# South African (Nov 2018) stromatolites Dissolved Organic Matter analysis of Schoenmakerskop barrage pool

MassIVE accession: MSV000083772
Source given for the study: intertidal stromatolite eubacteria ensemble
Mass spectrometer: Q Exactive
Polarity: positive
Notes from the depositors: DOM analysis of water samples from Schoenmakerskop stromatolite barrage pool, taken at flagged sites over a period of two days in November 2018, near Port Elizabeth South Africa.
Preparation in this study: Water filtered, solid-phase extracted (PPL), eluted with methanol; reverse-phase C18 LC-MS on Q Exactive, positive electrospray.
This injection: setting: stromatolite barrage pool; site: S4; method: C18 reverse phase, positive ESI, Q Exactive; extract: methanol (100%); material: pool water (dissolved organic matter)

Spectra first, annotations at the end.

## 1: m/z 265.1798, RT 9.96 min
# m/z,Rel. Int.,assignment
265.1801,100,precursor
183.1016,38,C10H15O3+ (C6H10 lost)
181.1223,23,C11H17O2+ (C5H8O lost)
165.0910,22,C10H13O2+
109.1012,22,C8H13+
121.1011,20,
153.0910,19,C9H13O2+
233.1535,14,C15H21O2+ (CH4O lost)
191.1429,14,C13H19O+ (C3H6O2 lost)
137.0961,14,C9H13O+
107.0856,13,C8H11+
247.1691,13,C16H23O2+ (H2O lost)
95.0855,12,C7H11+
83.0857,12,C6H11+
## 2: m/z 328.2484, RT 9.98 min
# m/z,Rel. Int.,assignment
86.0965,100,C5H12N+
132.1019,60,C6H14NO2+
282.2427,58,C17H32NO2+ (CH2O2 lost)
95.0855,36,C7H11+
81.0700,29,C6H9+
137.1324,23,C10H17+
155.1429,19,
328.2486,17,precursor
310.2379,11,C18H32NO3+ (H2O lost)
264.2321,6,C17H30NO+ (CH2O2 + H2O lost)
293.2111,5,
275.2007,5,
116.0707,4,
109.1011,4,C8H13+
## 3: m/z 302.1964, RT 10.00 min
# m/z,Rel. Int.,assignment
253.1435,100,C14H21O4+ (CH7NO lost)
225.1486,60,C13H21O3+ (C2H7NO2 lost)
167.1067,55,C10H15O2+
267.1591,54,C15H23O4+ (H2O + NH3 lost)
211.1329,49,C12H19O3+ (C3H9NO2 lost)
284.2947,44,
169.0859,42,C9H13O3+
197.1535,23,C12H21O2+
179.1430,23,C12H19O+
207.1380,21,C13H19O2+ (C2H9NO3 lost)
111.0804,15,C7H11O+
151.0754,14,C9H11O2+
141.0909,14,C8H13O2+
95.0856,11,C7H11+
## 4: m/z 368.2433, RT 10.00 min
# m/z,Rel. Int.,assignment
305.2111,100,C19H29O3+ (CH5NO2 lost)
259.2057,24,C18H27O+
161.1325,12,C12H17+
217.1951,11,C16H25+
105.0698,3,
185.1324,3,
241.1950,2,
## 5: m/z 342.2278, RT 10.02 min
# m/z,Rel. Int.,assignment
279.1952,100,C17H27O3+ (CH5NO2 lost)
275.1640,93,C17H23O3+ (CH9NO2 lost)
293.1745,55,C17H25O4+ (CH7NO lost)
229.1586,54,C16H21O+
325.2008,42,C18H29O5+ (NH3 lost)
149.0960,39,C10H13O+
247.1692,36,C16H23O2+ (C2H9NO3 lost)
257.1534,25,C17H21O2+ (CH11NO3 lost)
311.1850,24,C17H27O5+ (CH5N lost)
191.1064,22,
201.1635,20,C15H21+
219.1015,11,
215.1429,9,C15H19O+
107.0854,9,C8H11+
## 6: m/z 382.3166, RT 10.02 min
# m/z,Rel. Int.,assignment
89.0597,100,C4H9O2+
133.0858,54,C6H13O3+
365.2898,28,C19H41O6+ (NH3 lost)
85.1013,21,C6H13+
239.1489,19,C10H23O6+
177.1121,11,C8H17O4+
215.2006,7,
151.0964,4,C6H15O4+
171.1743,3,
127.1480,3,
195.1225,3,
259.2269,3,
117.0909,2,
107.0703,2,
## 7: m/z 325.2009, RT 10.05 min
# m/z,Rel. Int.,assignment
111.0804,100,C7H11O+
191.1067,94,C12H15O2+
275.1643,73,C17H23O3+ (CH6O2 lost)
83.0856,71,C6H11+
95.0856,66,C7H11+
109.1011,58,C8H13+
107.0855,57,C8H11+
81.0701,52,C6H9+
163.1120,52,C11H15O+
121.1011,48,
149.0961,46,C10H13O+
247.1693,40,C16H23O2+ (C2H6O3 lost)
307.1692,40,
279.1978,40,
## 8: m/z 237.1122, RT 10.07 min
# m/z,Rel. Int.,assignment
209.1172,100,C12H17O3+ (CO lost)
181.0495,75,C9H9O4+ (C4H8 lost)
237.1121,66,precursor
153.0546,46,C8H9O3+ (C5H8O lost)
111.0441,38,C6H7O2+
191.1066,25,C12H15O2+ (CH2O2 lost)
195.1014,19,C11H15O3+ (C2H2O lost)
219.1016,15,C13H15O3+ (H2O lost)
163.0389,13,C9H7O3+ (C4H10O lost)
125.0597,12,C7H9O2+
111.0804,11,C7H11O+
181.1221,11,C11H17O2+ (C2O2 lost)
135.0440,9,C8H7O2+
125.0233,8,C6H5O3+
## 9: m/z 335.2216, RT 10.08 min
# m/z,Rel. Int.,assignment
289.2162,100,C19H29O2+ (CH2O2 lost)
215.1795,70,C16H23+
335.2199,53,precursor
159.1168,30,C12H15+
271.2055,22,C19H27O+ (CH2O2 + H2O lost)
187.1480,19,C14H19+
318.2145,19,
109.1012,16,C8H13+
243.2108,14,C18H27+ (C2H4O4 lost)
201.1637,13,C15H21+
317.2112,13,C20H29O3+ (H2O lost)
173.1325,13,C13H17+
300.2038,10,
261.1848,10,C17H25O2+ (C3H6O2 lost)
## 10: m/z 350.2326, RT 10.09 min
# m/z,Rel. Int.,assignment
333.2058,100,C20H29O4+ (NH3 lost)
209.0807,81,C11H13O4+
287.2004,80,C19H27O2+ (CH5NO2 lost)
181.0859,67,C10H13O3+
111.0441,62,C6H7O2+
315.1956,57,C20H27O3+ (H2O + NH3 lost)
99.0440,51,C5H7O2+
259.2057,38,C18H27O+ (C2H5NO3 lost)
227.0912,35,
151.1117,31,C10H15O+
109.1012,31,C8H13+
95.0492,30,C6H7O+
119.0855,27,C9H11+
217.1948,25,C16H25+
## 11: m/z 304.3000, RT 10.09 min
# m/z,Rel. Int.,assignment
304.2997,100,precursor
91.0542,43,C7H7+
212.2372,26,C14H30N+ (C7H8 lost)
## 12: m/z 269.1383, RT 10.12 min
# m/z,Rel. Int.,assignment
209.1171,100,C12H17O3+ (C2H4O2 lost)
213.1119,92,C11H17O4+ (C3H4O lost)
181.0858,58,C10H13O3+ (C4H8O2 lost)
251.2006,44,
237.1121,44,C13H17O4+ (CH4O lost)
95.0855,37,C7H11+
109.1011,29,C8H13+
81.0700,28,C6H9+
97.0648,23,C6H9O+
125.0232,18,C6H5O3+
121.1012,18,
157.0495,16,C7H9O4+
135.1167,15,C10H15+
141.0909,15,C8H13O2+

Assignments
1 (265.1798): Composition C16H25O3+; not identified further. Confidence 0.99.
2 (328.2484): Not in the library, but it fragments like 3-hydroxydecanoyl leucine (CCCCCCCC(O)CC(=O)NC(CC(C)C)C(=O)O) offset by +26.0157 = +C2H2. Likely C18H33NO4, observed as [M+H]+. Suggests C2H2 more (two carbons and a double bond). Treat the relationship as a lead only.
3 (302.1964): C15H28NO5+; most likely C15H24O5 as [M+NH4]+. No structure assigned. Confidence 1.00.
4 (368.2433): Composition C20H34NO5+; not identified further.
5 (342.2278): C18H32NO5+; most likely C18H28O5 as [M+NH4]+. No structure assigned. Confidence 0.99.
6 (382.3166): C19H44NO6+; most likely C19H40O6 as [M+NH4]+. No structure assigned. Likely class: Organooxygen compounds. Confidence 1.00.
Candidates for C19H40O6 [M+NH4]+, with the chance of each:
  3,6,9,12,15-Pentaoxatetracosan-1-ol, CCCCCCCCCOCCOCCOCCOCCOCCO 0.30
  CC(C)CCCCCCOCCOCCOCCOCCOCCO 0.05
  CCCCCC(C)CCOCCOCCOCCOCCOCCO 0.03
  not listed 0.62
7 (325.2009): Composition C18H29O5+; not identified further. Confidence 0.96.
8 (237.1122): Composition C13H17O4+; not identified further.
9 (335.2216): C20H31O4+; most likely C20H30O4 as [M+H]+. No structure assigned.
10 (350.2326): C20H32NO4+; most likely C20H28O4 as [M+NH4]+. No structure assigned.
11 (304.3000): Benzododecinium, CCCCCCCCCCCC[N+](C)(C)Cc1ccccc1 or a close isomer (C21H38N, [M]+). Likely class: Benzene and substituted derivatives.
Candidates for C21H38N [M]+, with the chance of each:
  Benzododecinium, CCCCCCCCCCCC[N+](C)(C)Cc1ccccc1 0.97
  not listed 0.03
12 (269.1383): C14H21O5+; most likely C14H20O5 as [M+H]+. No structure assigned.
